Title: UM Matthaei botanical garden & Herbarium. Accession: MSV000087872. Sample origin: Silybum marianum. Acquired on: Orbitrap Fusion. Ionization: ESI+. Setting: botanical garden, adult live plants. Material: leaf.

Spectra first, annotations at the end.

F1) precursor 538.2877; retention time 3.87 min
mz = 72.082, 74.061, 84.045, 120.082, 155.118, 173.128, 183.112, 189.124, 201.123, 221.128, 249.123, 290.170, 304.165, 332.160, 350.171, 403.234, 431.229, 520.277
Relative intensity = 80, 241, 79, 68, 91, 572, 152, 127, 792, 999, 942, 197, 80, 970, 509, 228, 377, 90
label = C4H10N+, C3H8NO+, C4H6NO+, C8H10N+, C8H15N2O+, C8H17N2O2+, C9H15N2O2+, C8H17N2O3+, C9H17N2O3+, C12H17N2O2+, C13H17N2O3+, C12H24N3O5+, C16H22N3O3+, C17H22N3O4+, C17H24N3O5+, -, C22H31N4O5+, C25H38N5O7+
F2) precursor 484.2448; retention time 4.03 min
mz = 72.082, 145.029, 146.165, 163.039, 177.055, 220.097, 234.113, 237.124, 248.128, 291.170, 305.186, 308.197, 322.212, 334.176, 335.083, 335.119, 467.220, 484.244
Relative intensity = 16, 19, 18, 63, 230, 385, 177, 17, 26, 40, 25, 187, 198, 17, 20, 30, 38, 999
label = C4H10N+, C9H5O2+, C7H20N3+, C9H7O3+, C10H9O3+, C12H14NO3+, C13H16NO3+, C12H17N2O3+, C14H18NO3+, C16H23N2O3+, C17H25N2O3+, C16H26N3O3+, C17H28N3O3+, C17H24N3O4+, -, -, C26H31N2O6+, precursor
F3) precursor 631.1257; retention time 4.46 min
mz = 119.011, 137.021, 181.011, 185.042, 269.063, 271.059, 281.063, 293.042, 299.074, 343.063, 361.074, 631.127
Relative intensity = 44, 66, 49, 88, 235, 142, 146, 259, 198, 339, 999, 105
label = C5H4NaO2+, C5H6NaO3+, C6H6NaO5+, C6H10NaO5+, C10H14NaO7+, -, C11H14NaO7+, C15H10NaO5+, C11H16NaO8+, C12H16NaO10+, C12H18NaO11+, precursor
F4) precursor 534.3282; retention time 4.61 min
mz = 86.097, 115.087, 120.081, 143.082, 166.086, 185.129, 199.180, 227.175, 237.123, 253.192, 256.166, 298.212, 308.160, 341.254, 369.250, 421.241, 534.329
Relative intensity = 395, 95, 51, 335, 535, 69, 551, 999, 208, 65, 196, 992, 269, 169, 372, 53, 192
label = C5H12N+, C5H11N2O+, C8H10N+, C6H11N2O2+, C9H12NO2+, C9H17N2O2+, C11H23N2O+, C12H23N2O2+, C12H17N2O3+, C14H25N2O2+, C12H22N3O3+, C15H28N3O3+, C15H22N3O4+, C17H33N4O3+, C18H33N4O4+, -, precursor
F5) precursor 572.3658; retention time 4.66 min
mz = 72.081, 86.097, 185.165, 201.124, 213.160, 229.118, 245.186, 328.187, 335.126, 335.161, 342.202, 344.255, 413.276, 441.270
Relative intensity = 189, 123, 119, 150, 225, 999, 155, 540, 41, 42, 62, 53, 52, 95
label = C4H10N+, C5H12N+, C10H21N2O+, C9H17N2O3+, C11H21N2O2+, C10H17N2O4+, C12H25N2O3+, C15H26N3O5+, -, -, C16H28N3O5+, C17H34N3O4+, C20H37N4O5+, C21H37N4O6+
F6) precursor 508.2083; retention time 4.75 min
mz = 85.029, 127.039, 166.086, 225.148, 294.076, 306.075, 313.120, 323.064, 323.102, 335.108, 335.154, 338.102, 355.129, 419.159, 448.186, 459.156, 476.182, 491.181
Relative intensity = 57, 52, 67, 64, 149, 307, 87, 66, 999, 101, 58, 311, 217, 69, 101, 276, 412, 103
label = C4H5O2+, C6H7O3+, C9H12NO2+, C13H21O3+, C17H12NO4+, C18H12NO4+, C17H17N2O4+, -, C18H15N2O4+, C24H15O2+, C24H19N2+, C19H16NO5+, C19H19N2O5+, C24H23N2O5+, C25H26N3O5+, C26H23N2O6+, C26H26N3O6+, C27H27N2O7+
F7) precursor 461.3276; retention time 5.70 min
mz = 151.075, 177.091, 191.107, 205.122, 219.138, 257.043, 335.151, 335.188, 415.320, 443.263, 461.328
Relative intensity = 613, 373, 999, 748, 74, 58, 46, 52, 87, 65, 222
label = C9H11O2+, C11H13O2+, C12H15O2+, C13H17O2+, C14H19O2+, -, -, -, C27H43O3+, -, precursor
F8) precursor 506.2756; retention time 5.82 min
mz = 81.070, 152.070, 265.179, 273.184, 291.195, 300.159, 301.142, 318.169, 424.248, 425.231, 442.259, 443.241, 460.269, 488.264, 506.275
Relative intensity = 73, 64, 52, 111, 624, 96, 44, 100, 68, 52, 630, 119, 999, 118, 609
label = C6H9+, C8H10NO2+, C16H25O3+, C18H25O2+, C18H27O3+, C18H22NO3+, -, C18H24NO4+, C26H34NO4+, C26H33O5+, C26H36NO5+, -, C26H38NO6+, C27H38NO7+, precursor
F9) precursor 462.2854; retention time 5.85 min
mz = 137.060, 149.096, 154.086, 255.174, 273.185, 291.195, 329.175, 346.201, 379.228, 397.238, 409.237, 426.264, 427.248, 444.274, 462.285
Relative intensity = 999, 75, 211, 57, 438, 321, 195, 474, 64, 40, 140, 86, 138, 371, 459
label = C8H9O2+, C10H13O+, C8H12NO2+, C18H23O+, C18H25O2+, C18H27O3+, C20H25O4+, C20H28NO4+, C25H31O3+, C25H33O4+, C26H33O4+, C26H36NO4+, C26H35O5+, C26H38NO5+, precursor
F10) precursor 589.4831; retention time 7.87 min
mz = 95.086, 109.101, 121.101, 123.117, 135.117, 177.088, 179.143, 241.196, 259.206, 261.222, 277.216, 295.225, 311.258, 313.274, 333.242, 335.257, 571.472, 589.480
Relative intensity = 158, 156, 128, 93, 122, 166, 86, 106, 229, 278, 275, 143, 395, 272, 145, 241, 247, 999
label = C7H11+, C8H13+, C9H13+, C9H15+, C10H15+, -, C12H19O+, C18H25+, C18H27O+, C18H29O+, C18H29O2+, -, C19H35O3+, C19H37O3+, C21H33O3+, C21H35O3+, C37H63O4+, precursor
F11) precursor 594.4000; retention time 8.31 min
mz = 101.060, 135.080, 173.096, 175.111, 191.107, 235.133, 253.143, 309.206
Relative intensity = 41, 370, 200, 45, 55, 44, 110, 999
label = C5H9O2+, C9H11O+, C12H13O+, C12H15O+, C12H15O2+, C14H19O3+, C14H21O4+, C18H29O4+

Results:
F1 (538.2877): Likely formula C25H39N5O8 ([M+H]+, ion C25H40N5O8+).
Possible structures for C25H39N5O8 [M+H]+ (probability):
- 0.16 CC(NC(=O)C(NC(=O)C(NC(=O)C(Cc1ccccc1)NC(=O)C(N)C(C)O)C(C)O)C(C)C)C(=O)O (in silico)
- 0.84 none of these
F2 (484.2448): Composition C26H34N3O6+; not identified further. (p = 1.00)
F3 (631.1257): Likely formula C27H28O16 ([M+Na]+, ion C27H28NaO16+). (p = 0.98)
F4 (534.3282): Likely formula C27H43N5O6 ([M+H]+, ion C27H44N5O6+). Likely class: Polypeptides. (p = 1.00).
Possible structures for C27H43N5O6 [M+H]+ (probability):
- 0.08 CC(C)CC(N)C(=O)NC(CC(C)C)C(=O)NC(C)C(=O)NC(C)C(=O)NC(Cc1ccccc1)C(=O)O (in silico)
- 0.03 CCC(C)C(N)C(=O)NC(CC(C)C)C(=O)NC(C)C(=O)NC(C)C(=O)NC(Cc1ccccc1)C(=O)O (in silico)
- 0.89 none of these
F5 (572.3658): Likely formula C27H49N5O8 ([M+H]+, ion C27H50N5O8+). Likely class: Carboxylic acids and derivatives. (p = 0.97)
F6 (508.2083): Likely formula C27H29N3O7 ([M+H]+, ion C27H30N3O7+). (p = 0.90)
F7 (461.3276): Composition C28H45O5+; not identified further. (p = 1.00).
Possible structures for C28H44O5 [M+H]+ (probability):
- 0.10 COc1c(C)cc(O)cc1CC=C(C)CCC=C(C)CCC(O)C1(C)CCC(C(C)(C)O)O1
- 0.09 Cc1c(O)cc2c(c1C)OC(C)(CCCC(C)CCCC(C)CCC1OC1(C)C(=O)O)CC2 (in silico)
- 0.04 CC(=O)Oc1cc(C)c2c(c1)CCC(C)(CCC(C)CCCC(CCCC(C)C)C(=O)O)O2
- 0.77 none of these
F8 (506.2756): Ion formula probably C27H40NO8+.
F9 (462.2854): Ion formula probably C26H40NO6+. (p = 0.81)
F10 (589.4831): Composition C37H65O5+; not identified further. Likely class: Glycerolipids. (p = 0.99)
F11 (594.4000): Likely formula C33H52O8 ([M+NH4]+, ion C33H56NO8+). Likely class: Benzene and substituted derivatives. (p = 0.98).
Possible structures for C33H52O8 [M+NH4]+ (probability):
- 0.21 CCCCOCCOCC(O)COc1ccc(C(C)(C)c2ccc(OCC(O)COCCOCCCC)cc2)cc1 (in silico)
- 0.79 none of these
